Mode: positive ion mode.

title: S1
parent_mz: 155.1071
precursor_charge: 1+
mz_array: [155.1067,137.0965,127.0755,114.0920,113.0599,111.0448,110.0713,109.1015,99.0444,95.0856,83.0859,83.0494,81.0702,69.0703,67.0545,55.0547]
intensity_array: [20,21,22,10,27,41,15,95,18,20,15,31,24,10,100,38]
label: ["C9H15O2+ precursor","C9H13O+","C7H11O2+",null,"C6H9O2+","C6H7O2+",null,"C8H13+","C5H7O2+","C7H11+","C6H11+","C5H7O+","C6H9+","C5H9+","C5H7+","C4H7+"]
Call: C9H15O2+; most likely C9H14O2 as [M+H]+. No structure assigned. Class: Dihydrofurans. Retention 1103 s. Collision energy 40.
Chance of each structure for C9H14O2 [M+H]+: 5-pentyl-3H-furan-2-one, CCCCCC1=CCC(=O)O1: 0.24; 4-butyl-3-methyl-2H-furan-5-one, CCCCC1=C(C)COC1=O: 0.04; 4-pentyl-2H-furan-5-one, CCCCCC1=CCOC1=O: 0.04; other: 0.68

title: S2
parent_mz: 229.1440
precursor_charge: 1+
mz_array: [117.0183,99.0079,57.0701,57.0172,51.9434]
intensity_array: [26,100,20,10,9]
label: ["C4H5O4+","C4H3O3+","C4H9+",null,null]
Call: C12H21O4+; most likely C12H20O4 as [M+H]+. No structure assigned. Class: Fatty Acyls. Retention 1089 s. Collision energy 40.
Chance of each structure for C12H20O4 [M+H]+: bis(2-methylpropyl) (E)-but-2-enedioate, CC(C)COC(=O)C=CC(=O)OCC(C)C: 0.30; Dibutyl maleate, CCCCOC(=O)C=CC(=O)OCCCC: 0.29; bis(2-methylpropyl) 2-methylidenepropanedioate, C=C(C(=O)OCC(C)C)C(=O)OCC(C)C: 0.05; other: 0.36

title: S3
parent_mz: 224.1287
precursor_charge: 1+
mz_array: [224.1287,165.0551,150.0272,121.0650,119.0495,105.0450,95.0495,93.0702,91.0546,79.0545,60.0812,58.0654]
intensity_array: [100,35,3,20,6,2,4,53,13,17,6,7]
label: ["C12H18NO3+ precursor","C9H9O3+",null,"C8H9O+","C8H7O+",null,"C6H7O+","C7H9+","C7H7+","C6H7+","C3H10N+","C3H8N+"]
Call: The ion is C12H18NO3+. Retention 1101 s. Collision energy 40.
Chance of each structure for C12H18NO3 [M]+: tyrosine betaine, C[N+](C)(C)C(Cc1ccc(O)cc1)C(=O)O: 0.10; C[N+](C)(C)CC(OC(=O)O)c1ccccc1 (in silico): 0.05; other: 0.85

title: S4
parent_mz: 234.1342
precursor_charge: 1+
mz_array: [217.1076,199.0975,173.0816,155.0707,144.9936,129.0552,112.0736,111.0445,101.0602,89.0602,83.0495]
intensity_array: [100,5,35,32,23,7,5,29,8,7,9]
label: ["C10H17O5+","C10H15O4+","C8H13O4+","C8H11O3+",null,"C6H9O3+",null,"C6H7O2+","C5H9O2+","C4H9O2+","C5H7O+"]
Call: The ion is C10H20NO5+. Retention 1098 s. Collision energy 40.

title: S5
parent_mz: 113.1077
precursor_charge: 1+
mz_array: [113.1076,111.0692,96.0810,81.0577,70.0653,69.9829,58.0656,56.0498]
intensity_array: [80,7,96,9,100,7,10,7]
label: ["C6H13N2+ precursor",null,"C6H10N+",null,"C4H8N+",null,"C3H8N+","C3H6N+"]
Call: The ion is C6H13N2+. Retention 1102 s. Collision energy 40.
Chance of each structure for C6H12N2 [M+H]+: 2,4,5-trimethyl-2,3-dihydro-1H-imidazole, CC1=C(C)NC(C)N1: 0.05; 5,6-dimethyl-1,2,3,6-tetrahydropyrazine, CC1=NCCNC1C: 0.05; 1,2,3,6,7,8-hexahydro-1,4-diazocine, C1=NCCNCCC1: 0.05; 1-[(2R)-pyrrolidin-2-yl]ethanimine, CC(=N)C1CCCN1: 0.03; other: 0.82

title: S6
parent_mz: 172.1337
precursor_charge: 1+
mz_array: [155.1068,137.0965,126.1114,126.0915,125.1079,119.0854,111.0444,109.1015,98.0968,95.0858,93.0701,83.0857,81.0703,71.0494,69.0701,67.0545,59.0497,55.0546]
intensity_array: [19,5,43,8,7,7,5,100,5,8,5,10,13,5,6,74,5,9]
label: ["C9H15O2+","C9H13O+",null,null,null,"C9H11+",null,"C8H13+",null,"C7H11+","C7H9+","C6H11+","C6H9+","C4H7O+","C5H9+","C5H7+","C3H7O+","C4H7+"]
Call: The ion is C9H18NO2+. Retention 1091 s. Collision energy 40.

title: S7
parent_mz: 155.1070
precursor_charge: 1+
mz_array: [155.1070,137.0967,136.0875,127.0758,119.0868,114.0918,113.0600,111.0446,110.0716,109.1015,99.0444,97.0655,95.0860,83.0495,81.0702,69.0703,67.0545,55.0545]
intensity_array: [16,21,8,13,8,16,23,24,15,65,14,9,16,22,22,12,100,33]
label: ["C9H15O2+ precursor","C9H13O+",null,"C7H11O2+","C9H11+",null,"C6H9O2+","C6H7O2+",null,"C8H13+","C5H7O2+","C6H9O+","C7H11+","C5H7O+","C6H9+","C5H9+","C5H7+","C4H7+"]
Call: C9H15O2+; most likely C9H14O2 as [M+H]+. No structure assigned. Retention 1091 s. Collision energy 40.

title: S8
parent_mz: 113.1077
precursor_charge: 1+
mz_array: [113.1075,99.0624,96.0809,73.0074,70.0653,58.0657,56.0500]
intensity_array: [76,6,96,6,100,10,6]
label: ["C6H13N2+ precursor",null,"C6H10N+",null,"C4H8N+","C3H8N+","C3H6N+"]
Call: The ion is C6H13N2+. Retention 1092 s. Collision energy 40.

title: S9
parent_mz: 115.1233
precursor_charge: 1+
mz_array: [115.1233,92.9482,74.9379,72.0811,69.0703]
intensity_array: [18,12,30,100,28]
label: ["C6H15N2+ precursor",null,null,"C4H10N+","C5H9+"]
Call: The ion is C6H15N2+. Retention 1097 s. Collision energy 40.
Chance of each structure for C6H14N2 [M+H]+: 1-ethylpiperazine, CCN1CCNCC1: 0.10; 1,2-diethyl-3-methyldiaziridine, CCN1C(C)N1CC: 0.03; other: 0.87

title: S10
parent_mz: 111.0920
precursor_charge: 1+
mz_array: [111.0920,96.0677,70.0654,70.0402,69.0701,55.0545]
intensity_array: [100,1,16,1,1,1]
label: ["C6H11N2+ precursor",null,"C4H8N+",null,"C5H9+","C4H7+"]
Call: The ion is C6H11N2+. Retention 1092 s. Collision energy 40.

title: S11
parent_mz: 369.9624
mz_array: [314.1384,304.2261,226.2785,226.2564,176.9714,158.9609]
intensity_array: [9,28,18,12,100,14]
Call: Not annotated. Retention 1082 s. Collision energy 40.

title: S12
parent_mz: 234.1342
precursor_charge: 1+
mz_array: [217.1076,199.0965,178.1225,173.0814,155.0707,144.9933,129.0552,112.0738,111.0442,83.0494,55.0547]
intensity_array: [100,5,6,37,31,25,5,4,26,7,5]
label: ["C10H17O5+","C10H15O4+",null,"C8H13O4+","C8H11O3+",null,"C6H9O3+",null,"C6H7O2+","C5H7O+","C4H7+"]
Call: The ion is C10H20NO5+. Retention 1087 s. Collision energy 40.

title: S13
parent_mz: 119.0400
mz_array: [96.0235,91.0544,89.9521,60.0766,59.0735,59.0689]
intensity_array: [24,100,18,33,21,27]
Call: Unknown. Retention 1095 s. Collision energy 40.

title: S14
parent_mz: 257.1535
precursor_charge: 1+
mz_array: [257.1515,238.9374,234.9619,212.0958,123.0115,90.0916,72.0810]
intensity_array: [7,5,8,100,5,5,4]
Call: No annotation. Retention 1095 s. Collision energy 40.

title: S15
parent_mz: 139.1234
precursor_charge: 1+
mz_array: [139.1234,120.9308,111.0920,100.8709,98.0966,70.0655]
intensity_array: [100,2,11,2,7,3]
label: ["C8H15N2+ precursor",null,"C6H11N2+",null,"C6H12N+","C4H8N+"]
Call: The ion is C8H15N2+. Retention 1097 s. Collision energy 40.

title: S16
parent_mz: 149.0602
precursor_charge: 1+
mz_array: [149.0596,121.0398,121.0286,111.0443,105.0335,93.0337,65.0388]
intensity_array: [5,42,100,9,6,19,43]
label: ["C9H9O2+ precursor",null,"C7H5O2+","C6H7O2+","C7H5O+","C6H5O+","C5H5+"]
Call: The ion is C9H9O2+. Retention 1092 s. Collision energy 40.
Chance of each structure for C9H10O3 [M+H-H2O]+: Ethyl salicylate, CCOC(=O)c1ccccc1O: 0.23; 2-Ethoxybenzoic acid, CCOc1ccccc1C(=O)O: 0.03; other: 0.74

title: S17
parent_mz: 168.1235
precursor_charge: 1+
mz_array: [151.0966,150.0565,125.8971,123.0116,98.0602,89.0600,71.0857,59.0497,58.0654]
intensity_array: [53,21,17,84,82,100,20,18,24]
label: ["C6H15O4+",null,null,null,null,"C4H9O2+","C5H11+","C3H7O+",null]
Call: The ion is C6H18NO4+. Class: Organooxygen compounds. Retention 1082 s. Collision energy 40.

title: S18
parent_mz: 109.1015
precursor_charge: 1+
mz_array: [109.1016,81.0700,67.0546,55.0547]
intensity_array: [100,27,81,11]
label: ["C8H13+ precursor","C6H9+","C5H7+","C4H7+"]
Call: The ion is C8H13+. Retention 1086 s. Collision energy 40.

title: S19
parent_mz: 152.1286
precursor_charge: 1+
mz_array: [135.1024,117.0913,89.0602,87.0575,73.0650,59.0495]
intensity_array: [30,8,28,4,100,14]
label: ["C6H15O3+","C6H13O2+","C4H9O2+",null,"C4H9O+","C3H7O+"]
Call: C6H18NO3+; most likely C6H14O3 as [M+NH4]+. No structure assigned. Class: Organooxygen compounds. Retention 1082 s. Collision energy 40.
Chance of each structure for C6H14O3 [M+NH4]+: 2-(2-Ethoxyethoxy)ethanol, CCOCCOCCO: 0.60; other: 0.40

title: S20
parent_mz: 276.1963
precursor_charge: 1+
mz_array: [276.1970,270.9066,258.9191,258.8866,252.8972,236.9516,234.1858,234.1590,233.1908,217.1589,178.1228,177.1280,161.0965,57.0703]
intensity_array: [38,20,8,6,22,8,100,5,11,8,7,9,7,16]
label: ["C17H26NO2+ precursor",null,null,null,null,null,"C15H24NO+",null,"C16H25O+","C15H21O+","C11H16NO+","C12H17O+","C11H13O+","C4H9+"]
Call: The ion is C17H26NO2+. Retention 1091 s. Collision energy 40.
Chance of each structure for C17H25NO2 [M+H]+: CC(C)(C)c1cc(C2CC(=O)N2)cc(C(C)(C)C)c1O (in silico): 0.10; 3-(3,5-ditert-butyl-2-hydroxyphenyl)prop-2-enamide, CC(C)(C)c1cc(C=CC(N)=O)c(O)c(C(C)(C)C)c1: 0.03; other: 0.87

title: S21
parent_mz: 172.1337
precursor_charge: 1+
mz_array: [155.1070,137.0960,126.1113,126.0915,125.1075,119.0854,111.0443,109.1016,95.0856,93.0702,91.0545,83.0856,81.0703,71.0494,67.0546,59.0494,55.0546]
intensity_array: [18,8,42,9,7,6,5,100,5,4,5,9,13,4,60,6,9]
label: ["C9H15O2+","C9H13O+",null,null,null,"C9H11+",null,"C8H13+","C7H11+","C7H9+","C7H7+","C6H11+","C6H9+","C4H7O+","C5H7+","C3H7O+","C4H7+"]
Call: The ion is C9H18NO2+. Retention 1102 s. Collision energy 40.

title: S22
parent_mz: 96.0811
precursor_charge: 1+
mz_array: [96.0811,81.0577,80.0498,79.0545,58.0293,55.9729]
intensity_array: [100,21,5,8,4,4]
label: ["C6H10N+ precursor",null,"C5H6N+","C6H7+",null,null]
Call: The ion is C6H10N+. Retention 1090 s. Collision energy 40.

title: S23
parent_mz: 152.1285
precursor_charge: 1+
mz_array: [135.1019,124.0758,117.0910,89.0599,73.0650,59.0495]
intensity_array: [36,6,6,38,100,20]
label: ["C6H15O3+",null,"C6H13O2+","C4H9O2+","C4H9O+","C3H7O+"]
Call: C6H18NO3+; most likely C6H14O3 as [M+NH4]+. No structure assigned. Retention 1093 s. Collision energy 40.
Chance of each structure for C6H14O3 [M+NH4]+: 2-(2-Ethoxyethoxy)ethanol, CCOCCOCCO: 0.60; other: 0.40

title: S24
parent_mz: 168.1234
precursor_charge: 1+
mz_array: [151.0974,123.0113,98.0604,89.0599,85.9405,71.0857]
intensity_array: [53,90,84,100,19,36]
label: ["C6H15O4+",null,null,"C4H9O2+",null,"C5H11+"]
Call: The ion is C6H18NO4+. Class: Organooxygen compounds. Retention 1093 s. Collision energy 40.

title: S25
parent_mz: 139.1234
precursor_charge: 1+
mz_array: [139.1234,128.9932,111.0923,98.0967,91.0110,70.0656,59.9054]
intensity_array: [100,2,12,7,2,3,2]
label: ["C8H15N2+ precursor",null,"C6H11N2+","C6H12N+",null,"C4H8N+",null]
Call: The ion is C8H15N2+. Retention 1087 s. Collision energy 40.

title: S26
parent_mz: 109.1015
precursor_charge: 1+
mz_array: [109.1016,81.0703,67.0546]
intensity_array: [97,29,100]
label: ["C8H13+ precursor","C6H9+","C5H7+"]
Call: The ion is C8H13+. Retention 1096 s. Collision energy 40.

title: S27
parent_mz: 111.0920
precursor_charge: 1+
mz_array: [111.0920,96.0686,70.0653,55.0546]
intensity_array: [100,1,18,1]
label: ["C6H11N2+ precursor",null,"C4H8N+","C4H7+"]
Call: The ion is C6H11N2+. Retention 1103 s. Collision energy 40.

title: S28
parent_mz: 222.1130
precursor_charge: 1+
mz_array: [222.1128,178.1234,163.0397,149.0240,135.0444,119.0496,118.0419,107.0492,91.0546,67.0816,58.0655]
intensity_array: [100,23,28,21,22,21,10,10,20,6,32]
label: ["C12H16NO3+ precursor","C11H16NO+","C9H7O3+","C8H5O3+","C8H7O2+","C8H7O+","C8H6O+•","C7H7O+","C7H7+",null,"C3H8N+"]
Call: C12H16NO3+; most likely C12H16NO3 as [M]+. No structure assigned. Retention 1095 s. Collision energy 40.
Chance of each structure for C12H16NO3 [M]+: C[N+](C)(C)CC(=O)c1ccc(C(=O)O)cc1 (in silico): 0.20; other: 0.80

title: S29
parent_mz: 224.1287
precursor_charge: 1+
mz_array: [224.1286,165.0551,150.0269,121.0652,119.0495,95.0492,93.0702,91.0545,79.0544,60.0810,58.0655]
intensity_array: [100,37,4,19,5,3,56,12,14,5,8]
label: ["C12H18NO3+ precursor","C9H9O3+",null,"C8H9O+","C8H7O+","C6H7O+","C7H9+","C7H7+","C6H7+","C3H10N+","C3H8N+"]
Call: The ion is C12H18NO3+. Retention 1090 s. Collision energy 40.
Chance of each structure for C12H18NO3 [M]+: tyrosine betaine, C[N+](C)(C)C(Cc1ccc(O)cc1)C(=O)O: 0.10; C[N+](C)(C)CC(OC(=O)O)c1ccccc1 (in silico): 0.05; other: 0.85

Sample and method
Instrument: Thermo Q Exactive HF-X Orbitrap
This injection: method: positive ion data-dependent MS/MS; run type: pooled QC; chromatography: HILIC; SeQuant ZIC- pHILIC (150 x 2.1mm,5um); material: Blood (serum)
Study: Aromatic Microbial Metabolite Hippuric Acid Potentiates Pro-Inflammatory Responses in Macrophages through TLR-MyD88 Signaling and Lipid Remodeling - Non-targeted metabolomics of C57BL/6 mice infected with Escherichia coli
